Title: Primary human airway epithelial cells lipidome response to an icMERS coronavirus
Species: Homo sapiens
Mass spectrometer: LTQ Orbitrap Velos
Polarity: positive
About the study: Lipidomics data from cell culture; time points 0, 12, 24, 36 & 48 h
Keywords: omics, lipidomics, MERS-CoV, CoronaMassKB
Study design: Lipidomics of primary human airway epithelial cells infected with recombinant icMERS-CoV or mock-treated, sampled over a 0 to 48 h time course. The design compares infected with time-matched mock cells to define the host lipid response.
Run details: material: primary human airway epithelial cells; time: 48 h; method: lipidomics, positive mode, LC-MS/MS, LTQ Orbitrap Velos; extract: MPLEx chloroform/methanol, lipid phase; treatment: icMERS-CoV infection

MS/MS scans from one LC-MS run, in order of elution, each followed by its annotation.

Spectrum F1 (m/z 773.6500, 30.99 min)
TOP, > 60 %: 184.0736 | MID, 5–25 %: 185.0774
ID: SM 39:1;O2, C44H89N2O6P, [M+H]+; sphingomyelin by its class-specific fragments.
Assigned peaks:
  184.0736 = C5H15NO4P+

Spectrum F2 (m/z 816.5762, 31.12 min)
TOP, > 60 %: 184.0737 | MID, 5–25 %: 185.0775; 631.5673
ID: [M+H]+ of PS 38:2, C44H82NO10P. Estimated probability 0.95.
Assigned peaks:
  184.0737 = C5H15NO4P+
  631.5673 = C41H75O4+

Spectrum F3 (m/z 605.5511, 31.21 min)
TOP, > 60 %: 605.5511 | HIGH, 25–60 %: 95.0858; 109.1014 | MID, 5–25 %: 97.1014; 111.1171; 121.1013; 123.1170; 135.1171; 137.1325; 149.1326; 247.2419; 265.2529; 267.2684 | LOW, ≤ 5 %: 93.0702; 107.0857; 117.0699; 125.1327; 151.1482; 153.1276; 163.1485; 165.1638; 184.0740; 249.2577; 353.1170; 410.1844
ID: Likely formula C39H74O5 ([M+H-H2O]+, ion C39H73O4+). Class: Glycerolipids. Estimated probability 0.95.
Assigned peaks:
  93.0702 = C7H9+
  95.0858 = C7H11+
  97.1014 = C7H13+
  107.0857 = C8H11+
  109.1014 = C8H13+
  111.1171 = C8H15+
  117.0699 = C9H9+
  121.1013 = C9H13+
  123.1170 = C9H15+
  125.1327 = C9H17+
  135.1171 = C10H15+
  137.1325 = C10H17+
  149.1326 = C11H17+
  151.1482 = C11H19+
  153.1276 = C10H17O+
  163.1485 = C12H19+
  165.1638 = C12H21+
  184.0740 = C9H12O4+•
  247.2419 = C18H31+
  249.2577 = C18H33+
  265.2529 = C18H33O+
  267.2684 = C18H35O+
  605.5511 = C39H73O4+ precursor

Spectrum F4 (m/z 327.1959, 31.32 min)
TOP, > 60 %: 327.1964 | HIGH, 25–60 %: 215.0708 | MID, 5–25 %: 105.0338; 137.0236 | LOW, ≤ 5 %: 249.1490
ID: Composition C21H27O3+; not identified further. Estimated probability 1.00.
Assigned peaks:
  105.0338 = C7H5O+
  137.0236 = C7H5O3+
  215.0708 = C13H11O3+
  249.1490 = C15H21O3+
  327.1964 = C21H27O3+ precursor

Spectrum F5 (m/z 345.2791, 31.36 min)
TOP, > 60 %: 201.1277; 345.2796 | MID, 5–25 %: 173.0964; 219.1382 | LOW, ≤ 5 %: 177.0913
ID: Composition C23H37O2+; not identified further. Estimated probability 0.97.
Assigned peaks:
  173.0964 = C12H13O+
  177.0913 = C11H13O2+
  201.1277 = C14H17O+
  219.1382 = C14H19O2+
  345.2796 = C23H37O2+ precursor

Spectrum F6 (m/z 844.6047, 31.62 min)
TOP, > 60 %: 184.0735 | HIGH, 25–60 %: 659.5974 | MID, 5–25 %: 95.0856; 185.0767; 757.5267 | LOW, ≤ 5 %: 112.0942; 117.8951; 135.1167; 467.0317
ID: Fragments are those of a phosphatidylserine. Mass fits PS 40:2, C46H86NO10P, as [M+H]+.
Assigned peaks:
  95.0856 = C7H11+
  135.1167 = C10H15+
  659.5974 = C43H79O4+

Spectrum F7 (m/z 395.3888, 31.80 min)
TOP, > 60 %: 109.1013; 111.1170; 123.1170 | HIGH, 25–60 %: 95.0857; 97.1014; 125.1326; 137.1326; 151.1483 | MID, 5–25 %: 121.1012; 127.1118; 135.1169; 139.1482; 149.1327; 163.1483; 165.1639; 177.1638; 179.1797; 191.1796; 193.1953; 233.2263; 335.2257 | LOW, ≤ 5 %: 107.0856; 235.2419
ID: Likely formula C26H50O2 ([M+H]+, ion C26H51O2+). Estimated probability 0.81.
Assigned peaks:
  95.0857 = C7H11+
  97.1014 = C7H13+
  107.0856 = C8H11+
  109.1013 = C8H13+
  111.1170 = C8H15+
  121.1012 = C9H13+
  123.1170 = C9H15+
  125.1326 = C9H17+
  127.1118 = C8H15O+
  135.1169 = C10H15+
  137.1326 = C10H17+
  139.1482 = C10H19+
  149.1327 = C11H17+
  151.1483 = C11H19+
  163.1483 = C12H19+
  165.1639 = C12H21+
  177.1638 = C13H21+
  179.1797 = C13H23+
  191.1796 = C14H23+
  193.1953 = C14H25+
  235.2419 = C17H31+

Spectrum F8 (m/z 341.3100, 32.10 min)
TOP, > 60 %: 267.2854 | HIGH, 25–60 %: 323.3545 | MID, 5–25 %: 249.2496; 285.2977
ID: Unassigned.

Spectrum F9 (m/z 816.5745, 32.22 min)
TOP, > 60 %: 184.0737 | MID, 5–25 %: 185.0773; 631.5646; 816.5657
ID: [M+H]+ of PS 38:2, C44H82NO10P. Estimated probability 0.94.
Assigned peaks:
  184.0737 = C5H15NO4P+
  631.5646 = C41H75O4+

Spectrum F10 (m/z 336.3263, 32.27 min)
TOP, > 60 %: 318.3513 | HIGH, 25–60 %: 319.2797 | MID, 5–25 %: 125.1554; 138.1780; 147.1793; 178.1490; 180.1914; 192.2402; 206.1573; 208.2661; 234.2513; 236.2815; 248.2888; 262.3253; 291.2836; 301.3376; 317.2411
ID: Not annotated.

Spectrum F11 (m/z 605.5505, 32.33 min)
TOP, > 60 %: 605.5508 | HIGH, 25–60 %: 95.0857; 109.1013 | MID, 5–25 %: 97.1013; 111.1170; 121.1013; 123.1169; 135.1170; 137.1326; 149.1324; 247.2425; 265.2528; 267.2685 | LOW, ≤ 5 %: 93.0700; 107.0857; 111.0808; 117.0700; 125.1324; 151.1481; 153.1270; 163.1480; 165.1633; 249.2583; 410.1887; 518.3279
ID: Likely formula C39H74O5 ([M+H-H2O]+, ion C39H73O4+). Estimated probability 0.94.
Assigned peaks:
  93.0700 = C7H9+
  95.0857 = C7H11+
  97.1013 = C7H13+
  107.0857 = C8H11+
  109.1013 = C8H13+
  111.0808 = C7H11O+
  111.1170 = C8H15+
  117.0700 = C9H9+
  121.1013 = C9H13+
  123.1169 = C9H15+
  125.1324 = C9H17+
  135.1170 = C10H15+
  137.1326 = C10H17+
  149.1324 = C11H17+
  151.1481 = C11H19+
  153.1270 = C10H17O+
  163.1480 = C12H19+
  165.1633 = C12H21+
  247.2425 = C18H31+
  249.2583 = C18H33+
  265.2528 = C18H33O+
  267.2685 = C18H35O+
  605.5508 = C39H73O4+ precursor

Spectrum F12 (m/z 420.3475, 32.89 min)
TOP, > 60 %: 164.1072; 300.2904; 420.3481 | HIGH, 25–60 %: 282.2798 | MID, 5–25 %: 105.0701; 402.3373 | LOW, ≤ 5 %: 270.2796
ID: Likely formula C26H45NO3 ([M+H]+, ion C26H46NO3+). Estimated probability 0.76.
Assigned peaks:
  105.0701 = C8H9+
  164.1072 = C10H14NO+
  270.2796 = C17H36NO+
  282.2798 = C18H36NO+
  300.2904 = C18H38NO2+
  402.3373 = C26H44NO2+
  420.3481 = C26H46NO3+ precursor

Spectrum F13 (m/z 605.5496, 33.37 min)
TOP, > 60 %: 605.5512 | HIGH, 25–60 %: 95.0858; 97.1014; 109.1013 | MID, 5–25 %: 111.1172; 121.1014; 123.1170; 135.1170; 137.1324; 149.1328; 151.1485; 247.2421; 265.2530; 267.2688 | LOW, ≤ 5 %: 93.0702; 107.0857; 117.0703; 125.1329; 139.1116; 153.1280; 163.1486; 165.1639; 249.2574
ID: Likely formula C39H74O5 ([M+H-H2O]+, ion C39H73O4+). Estimated probability 0.95.
Assigned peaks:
  93.0702 = C7H9+
  95.0858 = C7H11+
  97.1014 = C7H13+
  107.0857 = C8H11+
  109.1013 = C8H13+
  111.1172 = C8H15+
  117.0703 = C9H9+
  121.1014 = C9H13+
  123.1170 = C9H15+
  125.1329 = C9H17+
  135.1170 = C10H15+
  137.1324 = C10H17+
  139.1116 = C9H15O+
  149.1328 = C11H17+
  151.1485 = C11H19+
  153.1280 = C10H17O+
  163.1486 = C12H19+
  165.1639 = C12H21+
  247.2421 = C18H31+
  249.2574 = C18H33+
  265.2530 = C18H33O+
  267.2688 = C18H35O+
  605.5512 = C39H73O4+ precursor

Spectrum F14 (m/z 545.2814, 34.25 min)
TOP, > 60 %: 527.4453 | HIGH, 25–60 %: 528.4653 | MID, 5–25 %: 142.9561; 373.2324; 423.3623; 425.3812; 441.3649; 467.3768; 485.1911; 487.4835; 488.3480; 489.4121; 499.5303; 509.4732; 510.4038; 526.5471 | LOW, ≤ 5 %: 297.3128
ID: Unknown.

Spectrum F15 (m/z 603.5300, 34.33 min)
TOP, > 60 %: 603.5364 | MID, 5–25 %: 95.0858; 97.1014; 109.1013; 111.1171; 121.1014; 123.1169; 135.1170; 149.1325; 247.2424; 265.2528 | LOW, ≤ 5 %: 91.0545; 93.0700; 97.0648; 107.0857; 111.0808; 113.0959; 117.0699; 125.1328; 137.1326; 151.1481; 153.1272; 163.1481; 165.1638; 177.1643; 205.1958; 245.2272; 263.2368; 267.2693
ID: Likely formula C39H72O5 ([M+H-H2O]+, ion C39H71O4+). Estimated probability 0.96.
Assigned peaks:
  91.0545 = C7H7+
  93.0700 = C7H9+
  95.0858 = C7H11+
  97.0648 = C6H9O+
  97.1014 = C7H13+
  107.0857 = C8H11+
  109.1013 = C8H13+
  111.0808 = C7H11O+
  111.1171 = C8H15+
  113.0959 = C7H13O+
  117.0699 = C9H9+
  121.1014 = C9H13+
  123.1169 = C9H15+
  125.1328 = C9H17+
  135.1170 = C10H15+
  137.1326 = C10H17+
  149.1325 = C11H17+
  151.1481 = C11H19+
  153.1272 = C10H17O+
  163.1481 = C12H19+
  165.1638 = C12H21+
  177.1643 = C13H21+
  205.1958 = C15H25+
  245.2272 = C18H29+
  247.2424 = C18H31+
  263.2368 = C18H31O+
  265.2528 = C18H33O+
  267.2693 = C18H35O+
  603.5364 = C39H71O4+ precursor

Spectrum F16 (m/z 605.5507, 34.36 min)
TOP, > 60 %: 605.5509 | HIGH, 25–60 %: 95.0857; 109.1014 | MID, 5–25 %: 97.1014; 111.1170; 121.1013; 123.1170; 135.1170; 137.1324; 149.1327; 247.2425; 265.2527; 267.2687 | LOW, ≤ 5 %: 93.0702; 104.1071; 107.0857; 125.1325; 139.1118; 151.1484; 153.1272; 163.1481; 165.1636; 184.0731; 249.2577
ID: Composition C39H73O4+; not identified further. Estimated probability 1.00.
Assigned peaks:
  93.0702 = C7H9+
  95.0857 = C7H11+
  97.1014 = C7H13+
  107.0857 = C8H11+
  109.1014 = C8H13+
  111.1170 = C8H15+
  121.1013 = C9H13+
  123.1170 = C9H15+
  125.1325 = C9H17+
  135.1170 = C10H15+
  137.1324 = C10H17+
  139.1118 = C9H15O+
  149.1327 = C11H17+
  151.1484 = C11H19+
  153.1272 = C10H17O+
  163.1481 = C12H19+
  165.1636 = C12H21+
  247.2425 = C18H31+
  249.2577 = C18H33+
  265.2527 = C18H33O+
  267.2687 = C18H35O+
  605.5509 = C39H73O4+ precursor

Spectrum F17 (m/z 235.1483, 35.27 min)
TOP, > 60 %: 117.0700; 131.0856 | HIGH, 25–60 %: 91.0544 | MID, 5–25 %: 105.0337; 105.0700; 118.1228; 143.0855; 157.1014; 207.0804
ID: Composition C18H19+; not identified further. Estimated probability 0.94.
Assigned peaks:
  91.0544 = C7H7+
  105.0700 = C8H9+
  117.0700 = C9H9+
  131.0856 = C10H11+
  143.0855 = C11H11+
  157.1014 = C12H13+

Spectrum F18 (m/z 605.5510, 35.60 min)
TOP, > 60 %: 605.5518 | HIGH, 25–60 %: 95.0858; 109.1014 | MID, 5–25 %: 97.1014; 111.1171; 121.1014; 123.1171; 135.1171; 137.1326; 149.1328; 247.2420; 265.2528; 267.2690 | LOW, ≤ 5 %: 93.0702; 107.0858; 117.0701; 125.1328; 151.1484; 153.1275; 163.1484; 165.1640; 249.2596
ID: Composition C39H73O4+; not identified further. Class: Glycerolipids. Estimated probability 1.00.
Assigned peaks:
  93.0702 = C7H9+
  95.0858 = C7H11+
  97.1014 = C7H13+
  107.0858 = C8H11+
  109.1014 = C8H13+
  111.1171 = C8H15+
  117.0701 = C9H9+
  121.1014 = C9H13+
  123.1171 = C9H15+
  125.1328 = C9H17+
  135.1171 = C10H15+
  137.1326 = C10H17+
  149.1328 = C11H17+
  151.1484 = C11H19+
  153.1275 = C10H17O+
  163.1484 = C12H19+
  165.1640 = C12H21+
  247.2420 = C18H31+
  265.2528 = C18H33O+
  267.2690 = C18H35O+
  605.5518 = C39H73O4+ precursor
